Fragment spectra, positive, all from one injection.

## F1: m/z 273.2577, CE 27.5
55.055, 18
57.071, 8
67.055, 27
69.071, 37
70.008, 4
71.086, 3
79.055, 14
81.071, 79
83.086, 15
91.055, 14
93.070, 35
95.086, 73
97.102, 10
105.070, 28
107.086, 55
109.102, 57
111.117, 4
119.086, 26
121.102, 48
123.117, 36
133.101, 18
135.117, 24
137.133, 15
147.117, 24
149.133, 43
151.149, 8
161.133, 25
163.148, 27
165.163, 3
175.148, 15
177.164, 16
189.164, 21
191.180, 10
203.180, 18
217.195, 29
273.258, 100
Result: Ion formula C20H33+; adduct and structure open. Estimated probability 1.00.
Peaks:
  55.055: C4H7+
  57.071: C4H9+
  67.055: C5H7+
  69.071: C5H9+
  79.055: C6H7+
  81.071: C6H9+
  83.086: C6H11+
  91.055: C7H7+
  93.070: C7H9+
  95.086: C7H11+
  97.102: C7H13+
  105.070: C8H9+
  107.086: C8H11+
  109.102: C8H13+
  111.117: C8H15+
  119.086: C9H11+
  121.102: C9H13+
  123.117: C9H15+
  133.101: C10H13+
  135.117: C10H15+
  137.133: C10H17+
  147.117: C11H15+
  149.133: C11H17+
  151.149: C11H19+
  161.133: C12H17+
  163.148: C12H19+
  165.163: C12H21+
  175.148: C13H19+ (loss of C7H14)
  177.164: C13H21+ (loss of C7H12)
  189.164: C14H21+ (loss of C6H12)
  191.180: C14H23+ (loss of C6H10)
  203.180: C15H23+ (loss of C5H10)
  217.195: C16H25+ (loss of C4H8)
  273.258: C20H33+ precursor

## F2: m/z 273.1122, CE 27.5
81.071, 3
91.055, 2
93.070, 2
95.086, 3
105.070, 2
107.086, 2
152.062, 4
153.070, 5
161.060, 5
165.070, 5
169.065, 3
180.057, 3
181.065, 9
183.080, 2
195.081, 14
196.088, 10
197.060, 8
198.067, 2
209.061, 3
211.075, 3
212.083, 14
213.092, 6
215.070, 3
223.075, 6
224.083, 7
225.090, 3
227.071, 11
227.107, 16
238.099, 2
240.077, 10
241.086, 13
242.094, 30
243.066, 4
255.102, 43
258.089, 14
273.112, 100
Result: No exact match. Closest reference: 2,3,5,7-tetramethoxy-9,10-dihydrophenanthrene, COc1cc2c(c(OC)c1)-c1cc(OC)c(OC)cc1CC2 ([M+H]+ 301.1434), shifted by -28.0313 (-C2H4). Ion C16H17O4+, neutral C16H16O4. The scaffold is a hypothesis.
Peaks:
  153.070: C12H9+
  165.070: C13H9+
  169.065: C12H9O+
  181.065: C13H9O+ (loss of C3H8O3)
  183.080: C13H11O+ (loss of C3H6O3)
  195.081: C14H11O+ (loss of C2H6O3)
  196.088: C14H12O+•
  197.060: C13H9O2+ (loss of C3H8O2)
  209.061: C14H9O2+ (loss of C2H8O2)
  211.075: C14H11O2+ (loss of C2H6O2)
  212.083: C14H12O2+•
  213.092: C14H13O2+ (loss of C2H4O2)
  215.070: C13H11O3+ (loss of C3H6O)
  223.075: C15H11O2+ (loss of CH6O2)
  224.083: C15H12O2+•
  227.071: C14H11O3+ (loss of C2H6O)
  227.107: C15H15O2+ (loss of CH2O2)
  241.086: C15H13O3+ (loss of CH4O)
  242.094: C15H14O3+•
  243.066: C14H11O4+ (loss of C2H6)
  255.102: C16H15O3+ (loss of H2O)
  258.089: C15H14O4+•
  273.112: C16H17O4+ precursor

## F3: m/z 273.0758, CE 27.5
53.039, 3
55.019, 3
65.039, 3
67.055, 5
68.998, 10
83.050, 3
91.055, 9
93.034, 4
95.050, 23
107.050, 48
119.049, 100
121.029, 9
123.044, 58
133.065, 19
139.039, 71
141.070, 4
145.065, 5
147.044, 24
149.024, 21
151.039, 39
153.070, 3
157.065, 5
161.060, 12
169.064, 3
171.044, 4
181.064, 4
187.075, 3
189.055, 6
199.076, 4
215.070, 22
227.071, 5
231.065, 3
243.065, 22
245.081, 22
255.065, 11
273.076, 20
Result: Likely formula C15H12O5 ([M+H]+, ion C15H13O5+). Estimated probability 0.78.
Peaks:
  67.055: C5H7+
  68.998: C3HO2+
  91.055: C7H7+
  93.034: C6H5O+
  95.050: C6H7O+
  107.050: C7H7O+
  119.049: C8H7O+
  121.029: C7H5O2+
  123.044: C7H7O2+
  133.065: C9H9O+
  139.039: C7H7O3+
  145.065: C10H9O+
  147.044: C9H7O2+
  149.024: C8H5O3+
  151.039: C8H7O3+
  157.065: C11H9O+
  161.060: C10H9O2+
  171.044: C11H7O2+
  181.064: C13H9O+ (loss of C2H4O4)
  189.055: C11H9O3+ (loss of C4H4O2)
  199.076: C13H11O2+ (loss of C2H2O3)
  215.070: C13H11O3+ (loss of C2H2O2)
  227.071: C14H11O3+ (loss of CH2O2)
  243.065: C14H11O4+ (loss of CH2O)
  245.081: C14H13O4+ (loss of CO)
  255.065: C15H11O4+ (loss of H2O)
  273.076: C15H13O5+ precursor
Ranked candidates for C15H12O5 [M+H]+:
  BIDD:ER0071, O=C1c2c(O)cc(O)cc2OCC1c1ccc(O)cc1 0.36
  not listed 0.64

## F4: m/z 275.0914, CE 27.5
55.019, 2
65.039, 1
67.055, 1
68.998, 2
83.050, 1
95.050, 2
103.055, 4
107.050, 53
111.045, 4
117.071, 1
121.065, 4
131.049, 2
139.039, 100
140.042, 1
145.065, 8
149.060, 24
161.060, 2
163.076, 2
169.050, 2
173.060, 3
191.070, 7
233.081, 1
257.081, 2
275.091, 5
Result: Neutral formula C15H14O5 ([M+H]+); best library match Afzelechin, SMILES c1cc(O)ccc1C1Oc2cc(O)cc(O)c2CC1O. Stereochemistry is not determined.
Peaks:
  83.050: C5H7O+
  95.050: C6H7O+ (*c1ccc(O)cc1)
  103.055: C8H7+
  107.050: C7H7O+ hydroxybenzyl
  111.045: C6H7O2+
  117.071: C9H9+
  121.065: C8H9O+
  139.039: C7H7O3+
  145.065: C10H9O+
  149.060: C9H9O2+
  161.060: C10H9O2+
  163.076: C10H11O2+
  169.050: C8H9O4+
  173.060: C11H9O2+
  191.070: C11H11O3+ (loss of C4H4O2)
  257.081: C15H13O4+ (loss of H2O)
  275.091: C15H15O5+ precursor

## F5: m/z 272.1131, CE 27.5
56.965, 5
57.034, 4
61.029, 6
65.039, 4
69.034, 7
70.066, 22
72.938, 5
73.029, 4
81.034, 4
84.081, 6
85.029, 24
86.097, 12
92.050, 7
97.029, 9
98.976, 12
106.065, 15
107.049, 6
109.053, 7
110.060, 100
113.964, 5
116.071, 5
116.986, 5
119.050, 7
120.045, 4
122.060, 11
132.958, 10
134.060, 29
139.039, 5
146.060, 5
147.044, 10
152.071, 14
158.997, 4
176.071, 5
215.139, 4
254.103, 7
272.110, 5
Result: Likely formula C12H17NO6 ([M+H]+, ion C12H18NO6+). Estimated probability 0.96.
Peaks:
  57.034: C3H5O+
  61.029: C2H5O2+
  69.034: C4H5O+
  70.066: C4H8N+
  84.081: C5H10N+
  85.029: C4H5O2+
  86.097: C5H12N+
  92.050: C6H6N+
  97.029: C5H5O2+
  106.065: C7H8N+
  107.049: C7H7O+
  110.060: C6H8NO+
  116.071: C5H10NO2+
  119.050: C8H7O+
  120.045: C7H6NO+
  122.060: C7H8NO+
  134.060: C8H8NO+
  139.039: C7H7O3+
  146.060: C9H8NO+
  147.044: C9H7O2+
  152.071: C8H10NO2+
  176.071: C10H10NO2+ (loss of C2H8O4)
  254.103: C12H16NO5+ (loss of H2O)
Ranked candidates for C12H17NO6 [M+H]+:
  2-(4-hydroxyanilino)-6-(hydroxymethyl)oxane-3,4,5-triol, OCC1OC(Nc2ccc(O)cc2)C(O)C(O)C1O 0.19
  P-aminophenyl-alpha-galactopyranoside, Nc1ccc(OC2OC(CO)C(O)C(O)C2O)cc1 0.08
  not listed 0.73

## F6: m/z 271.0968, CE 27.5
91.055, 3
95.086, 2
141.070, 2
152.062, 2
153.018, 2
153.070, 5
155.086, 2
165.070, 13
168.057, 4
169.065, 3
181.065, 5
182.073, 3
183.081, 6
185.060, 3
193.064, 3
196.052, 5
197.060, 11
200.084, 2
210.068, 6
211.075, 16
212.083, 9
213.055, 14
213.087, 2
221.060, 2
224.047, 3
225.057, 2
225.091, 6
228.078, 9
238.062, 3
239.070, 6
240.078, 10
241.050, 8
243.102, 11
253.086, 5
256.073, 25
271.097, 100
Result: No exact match. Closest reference: 3,4,6-trimethoxyphenanthrene-2,7-diol, COc1cc2c(ccc3cc(O)c(OC)c(OC)c32)cc1O ([M+H]+ 301.1071), shifted by -30.0106 (-CH2O). That gives C16H14O4 ([M+H]+). The scaffold is a hypothesis.
Peaks:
  153.070: C12H9+
  155.086: C12H11+
  165.070: C13H9+
  168.057: C12H8O+•
  169.065: C12H9O+
  181.065: C13H9O+ (loss of C3H6O3)
  182.073: C13H10O+•
  183.081: C13H11O+ (loss of C3H4O3)
  185.060: C12H9O2+ (loss of C4H6O2)
  196.052: C13H8O2+•
  197.060: C13H9O2+ (loss of C3H6O2)
  210.068: C14H10O2+•
  211.075: C14H11O2+ (loss of C2H4O2)
  212.083: C14H12O2+•
  213.055: C13H9O3+ (loss of C3H6O)
  224.047: C14H8O3+•
  228.078: C14H12O3+•
  238.062: C15H10O3+•
  239.070: C15H11O3+ (loss of CH4O)
  240.078: C15H12O3+•
  241.050: C14H9O4+ (loss of C2H6)
  243.102: C15H15O3+ (loss of CO)
  256.073: C15H12O4+•
  271.097: C16H15O4+ precursor

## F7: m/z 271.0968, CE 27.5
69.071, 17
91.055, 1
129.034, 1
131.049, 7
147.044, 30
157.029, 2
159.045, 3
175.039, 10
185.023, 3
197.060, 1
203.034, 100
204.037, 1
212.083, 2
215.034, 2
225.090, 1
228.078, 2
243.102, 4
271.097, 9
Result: C16H14O4, seen as [M+H]+. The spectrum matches Imperatorin, CC(C)=CCOc1c2occc2cc2ccc(=O)oc12 (MSI level 2). The spectrum does not separate it from isoimperatorin (CC(C)=CCOc1c2ccoc2cc2oc(=O)ccc12).
Peaks:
  69.071: C5H9+
  131.049: C9H7O+
  147.044: C9H7O2+
  159.045: C10H7O2+
  175.039: C10H7O3+ (loss of C6H8O)
  203.034: C11H7O4+ (loss of C5H8)
  215.034: C12H7O4+ (loss of C4H8)
  271.097: C16H15O4+ precursor

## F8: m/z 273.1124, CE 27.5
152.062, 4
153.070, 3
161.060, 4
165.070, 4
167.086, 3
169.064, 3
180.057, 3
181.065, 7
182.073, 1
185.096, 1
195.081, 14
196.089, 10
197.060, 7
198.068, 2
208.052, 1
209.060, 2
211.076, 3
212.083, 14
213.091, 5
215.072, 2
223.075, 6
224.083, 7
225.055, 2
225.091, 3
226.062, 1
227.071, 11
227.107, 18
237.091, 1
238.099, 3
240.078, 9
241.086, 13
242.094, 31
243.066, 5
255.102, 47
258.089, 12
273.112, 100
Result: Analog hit: 2,3,5,7-tetramethoxy-9,10-dihydrophenanthrene | COc1cc2c(c(OC)c1)-c1cc(OC)c(OC)cc1CC2 | [M+H]+ | delta -28.0313 | -C2H4. Ion C16H17O4+, neutral C16H16O4. Treat the relationship as a lead only.
Peaks:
  153.070: C12H9+
  165.070: C13H9+
  167.086: C13H11+
  169.064: C12H9O+
  181.065: C13H9O+ (loss of C3H8O3)
  195.081: C14H11O+ (loss of C2H6O3)
  196.089: C14H12O+•
  197.060: C13H9O2+ (loss of C3H8O2)
  209.060: C14H9O2+ (loss of C2H8O2)
  211.076: C14H11O2+ (loss of C2H6O2)
  212.083: C14H12O2+•
  213.091: C14H13O2+ (loss of C2H4O2)
  223.075: C15H11O2+ (loss of CH6O2)
  224.083: C15H12O2+•
  225.055: C14H9O3+ (loss of C2H8O)
  225.091: C15H13O2+ (loss of CH4O2)
  227.071: C14H11O3+ (loss of C2H6O)
  227.107: C15H15O2+ (loss of CH2O2)
  237.091: C16H13O2+ (loss of 2 H2O)
  240.078: C15H12O3+•
  241.086: C15H13O3+ (loss of CH4O)
  242.094: C15H14O3+•
  243.066: C14H11O4+ (loss of C2H6)
  255.102: C16H15O3+ (loss of H2O)
  258.089: C15H14O4+•
  273.112: C16H17O4+ precursor

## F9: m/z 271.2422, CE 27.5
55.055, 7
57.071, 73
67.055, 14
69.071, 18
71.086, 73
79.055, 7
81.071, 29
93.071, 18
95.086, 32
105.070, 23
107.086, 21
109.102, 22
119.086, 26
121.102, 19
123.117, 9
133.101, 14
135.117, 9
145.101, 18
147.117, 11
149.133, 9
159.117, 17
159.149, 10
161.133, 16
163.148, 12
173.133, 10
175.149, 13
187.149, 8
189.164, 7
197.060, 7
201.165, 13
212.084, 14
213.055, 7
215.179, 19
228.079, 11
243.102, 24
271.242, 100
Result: Ion formula C20H31+; adduct and structure open. Estimated probability 1.00.
Peaks:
  55.055: C4H7+
  57.071: C4H9+
  67.055: C5H7+
  69.071: C5H9+
  71.086: C5H11+
  79.055: C6H7+
  81.071: C6H9+
  93.071: C7H9+
  95.086: C7H11+
  105.070: C8H9+
  107.086: C8H11+
  109.102: C8H13+
  119.086: C9H11+
  121.102: C9H13+
  123.117: C9H15+
  133.101: C10H13+
  135.117: C10H15+
  145.101: C11H13+
  147.117: C11H15+
  149.133: C11H17+
  159.117: C12H15+
  161.133: C12H17+
  163.148: C12H19+
  173.133: C13H17+ (loss of C7H14)
  175.149: C13H19+ (loss of C7H12)
  187.149: C14H19+ (loss of C6H12)
  189.164: C14H21+ (loss of C6H10)
  201.165: C15H21+ (loss of C5H10)
  215.179: C16H23+ (loss of C4H8)
  271.242: C20H31+ precursor

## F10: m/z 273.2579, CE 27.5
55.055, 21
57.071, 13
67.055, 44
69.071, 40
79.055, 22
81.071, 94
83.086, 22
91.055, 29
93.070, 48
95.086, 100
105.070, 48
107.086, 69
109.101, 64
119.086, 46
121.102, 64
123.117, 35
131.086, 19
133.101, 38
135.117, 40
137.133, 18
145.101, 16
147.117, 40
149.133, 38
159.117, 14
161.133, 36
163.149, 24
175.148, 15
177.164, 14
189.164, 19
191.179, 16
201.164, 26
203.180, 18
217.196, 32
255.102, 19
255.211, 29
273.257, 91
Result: Ion formula C20H33+; adduct and structure open. Estimated probability 1.00.
Peaks:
  55.055: C4H7+
  57.071: C4H9+
  67.055: C5H7+
  69.071: C5H9+
  79.055: C6H7+
  81.071: C6H9+
  83.086: C6H11+
  91.055: C7H7+
  93.070: C7H9+
  95.086: C7H11+
  105.070: C8H9+
  107.086: C8H11+
  109.101: C8H13+
  119.086: C9H11+
  121.102: C9H13+
  123.117: C9H15+
  131.086: C10H11+
  133.101: C10H13+
  135.117: C10H15+
  137.133: C10H17+
  145.101: C11H13+
  147.117: C11H15+
  149.133: C11H17+
  159.117: C12H15+
  161.133: C12H17+
  163.149: C12H19+
  175.148: C13H19+ (loss of C7H14)
  177.164: C13H21+ (loss of C7H12)
  189.164: C14H21+ (loss of C6H12)
  191.179: C14H23+ (loss of C6H10)
  201.164: C15H21+ (loss of C5H12)
  203.180: C15H23+ (loss of C5H10)
  217.196: C16H25+ (loss of C4H8)
  273.257: C20H33+ precursor

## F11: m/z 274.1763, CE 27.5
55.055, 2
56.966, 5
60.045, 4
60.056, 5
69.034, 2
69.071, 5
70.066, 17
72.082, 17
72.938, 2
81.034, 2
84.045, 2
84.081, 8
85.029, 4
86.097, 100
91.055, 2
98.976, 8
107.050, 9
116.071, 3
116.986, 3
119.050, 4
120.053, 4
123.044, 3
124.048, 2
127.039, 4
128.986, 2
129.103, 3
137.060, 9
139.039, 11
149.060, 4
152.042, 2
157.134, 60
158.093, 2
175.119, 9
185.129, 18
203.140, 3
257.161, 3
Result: Likely formula C12H23N3O4 ([M+H]+, ion C12H24N3O4+). Class: Polypeptides. Estimated probability 0.95.
Peaks:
  69.071: C5H9+
  70.066: C4H8N+
  72.082: C4H10N+
  84.081: C5H10N+
  85.029: C4H5O2+
  86.097: C5H12N+
  107.050: C7H7O+
  119.050: C8H7O+
  127.039: C6H7O3+
  137.060: C8H9O2+
  139.039: C7H7O3+
  157.134: C8H17N2O+
  185.129: C9H17N2O2+ (loss of C3H7NO2)
Ranked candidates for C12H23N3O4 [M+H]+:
  Ile-Ala-Ala, CCC(C)C(N)C(=O)NC(C)C(=O)NC(C)C(=O)O 0.15
  Leu-Ala-Ala, CC(C)CC(N)C(=O)NC(C)C(=O)NC(C)C(=O)O 0.11
  not listed 0.74

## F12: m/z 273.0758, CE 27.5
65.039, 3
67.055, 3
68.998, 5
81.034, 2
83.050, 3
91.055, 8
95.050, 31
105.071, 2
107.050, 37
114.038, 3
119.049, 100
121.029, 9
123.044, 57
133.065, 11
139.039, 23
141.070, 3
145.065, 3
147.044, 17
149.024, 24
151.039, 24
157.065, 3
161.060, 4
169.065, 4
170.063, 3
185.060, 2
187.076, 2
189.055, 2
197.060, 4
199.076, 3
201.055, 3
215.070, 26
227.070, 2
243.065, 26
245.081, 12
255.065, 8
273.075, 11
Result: Likely formula C15H12O5 ([M+H]+, ion C15H13O5+). Estimated probability 0.79.
Peaks:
  68.998: C3HO2+
  91.055: C7H7+
  95.050: C6H7O+
  107.050: C7H7O+
  119.049: C8H7O+
  121.029: C7H5O2+
  123.044: C7H7O2+
  133.065: C9H9O+
  139.039: C7H7O3+
  147.044: C9H7O2+
  149.024: C8H5O3+
  151.039: C8H7O3+
  161.060: C10H9O2+
  215.070: C13H11O3+ (loss of C2H2O2)
  243.065: C14H11O4+ (loss of CH2O)
  245.081: C14H13O4+ (loss of CO)
  255.065: C15H11O4+ (loss of H2O)
  273.075: C15H13O5+ precursor
Ranked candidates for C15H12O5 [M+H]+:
  BIDD:ER0071, O=C1c2c(O)cc(O)cc2OCC1c1ccc(O)cc1 0.36
  not listed 0.64

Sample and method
Source given for the study: Arundina graminifolia
Instrument: Q Exactive
Title: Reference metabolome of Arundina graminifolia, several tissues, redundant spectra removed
